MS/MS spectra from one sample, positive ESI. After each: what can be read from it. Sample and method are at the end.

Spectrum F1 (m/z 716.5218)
81.0700	20	C6H9+
83.0857	21	C6H11+
95.0858	32	C7H11+
97.1013	21	C7H13+
109.1013	17	C8H13+
121.1013	20	C9H13+
135.1169	20	C10H15+
575.5031	100	C37H67O4+
576.5068	35
716.5218	45	precursor
-> Fragments are those of a phosphatidylethanolamine. Mass fits PE 34:2, C39H74NO8P, as [M+H]+. Sum composition; the individual chains are not resolved. Retention time: 23.9 min.

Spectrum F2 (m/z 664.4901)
81.0701	10	C6H9+
85.1013	15	C6H13+
95.0856	22	C7H11+
109.1014	16	C8H13+
211.2062	9	C14H27O+
254.2484	10	C16H32NO+
521.4567	18	C33H61O4+
523.4723	100	C33H63O4+
524.4761	29
664.4907	21	precursor
-> PE 30:0, C35H70NO8P, [M+H]+; phosphatidylethanolamine by its class-specific fragments. Retention time: 23.9 min.

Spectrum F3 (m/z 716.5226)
81.0697	21	C6H9+
83.0853	20	C6H11+
95.0856	35	C7H11+
97.1011	22	C7H13+
109.1013	20	C8H13+
121.1015	20	C9H13+
135.1168	19	C10H15+
575.5038	100	C37H67O4+
576.5072	38
716.5222	45	precursor
-> Fragments are those of a phosphatidylethanolamine. Mass fits PE 34:2, C39H74NO8P, as [M+H]+. Retention time: 23.9 min.

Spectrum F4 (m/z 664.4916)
81.0699	10	C6H9+
83.0856	9	C6H11+
85.1013	16	C6H13+
95.0856	25	C7H11+
109.1014	13	C8H13+
254.2488	10	C16H32NO+
521.4571	18	C33H61O4+
523.4719	100	C33H63O4+
524.4763	32
664.4910	23	precursor
-> Lipid: PE 30:0 (C35H70NO8P, [M+H]+). Retention time: 23.9 min.

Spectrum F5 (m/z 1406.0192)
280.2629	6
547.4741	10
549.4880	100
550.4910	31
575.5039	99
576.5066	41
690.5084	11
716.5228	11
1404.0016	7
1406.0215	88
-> Unassigned. Retention time: 23.9 min.

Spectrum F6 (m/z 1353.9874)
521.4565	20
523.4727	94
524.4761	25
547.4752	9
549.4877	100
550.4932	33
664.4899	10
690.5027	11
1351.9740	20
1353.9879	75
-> Not annotated. Retention time: 23.9 min.

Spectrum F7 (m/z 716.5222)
81.0699	23	C6H9+
83.0856	21	C6H11+
95.0855	39	C7H11+
97.1014	23	C7H13+
109.1013	21	C8H13+
121.1014	22	C9H13+
135.1172	22	C10H15+
575.5029	100	C37H67O4+
576.5068	39
716.5215	47	precursor
-> Fragments are those of a phosphatidylethanolamine. Mass fits PE 34:2, C39H74NO8P, as [M+H]+. Retention time: 24.0 min.

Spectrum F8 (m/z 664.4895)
71.0855	11	C5H11+
81.0698	10	C6H9+
85.1014	13	C6H13+
95.0855	19	C7H11+
109.1009	15	C8H13+
211.2057	10	C14H27O+
521.4564	19	C33H61O4+
523.4712	100	C33H63O4+
524.4748	30
664.4893	21	precursor
-> phosphatidylethanolamine; PE 30:0; C35H70NO8P; [M+H]+. Retention time: 24.0 min.

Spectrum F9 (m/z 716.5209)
81.0697	28	C6H9+
83.0855	25	C6H11+
95.0854	51	C7H11+
97.1013	27	C7H13+
109.1011	28	C8H13+
121.1009	19	C9H13+
135.1169	25	C10H15+
575.5019	100	C37H67O4+
576.5061	35
716.5217	52	precursor
-> Fragments are those of a phosphatidylethanolamine. Mass fits PE 34:2, C39H74NO8P, as [M+H]+. Retention time: 24.2 min.

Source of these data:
Source: Pseudoalteromonas
Instrument: impact II
Preparation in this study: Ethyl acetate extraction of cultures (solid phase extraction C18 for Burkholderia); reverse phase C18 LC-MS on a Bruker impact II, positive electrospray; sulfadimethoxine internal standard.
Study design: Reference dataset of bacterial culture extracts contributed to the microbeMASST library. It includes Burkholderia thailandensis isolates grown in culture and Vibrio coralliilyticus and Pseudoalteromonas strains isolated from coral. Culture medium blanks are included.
This injection: material: bacterial culture from coral isolate; extract: dried (lyophilized) material
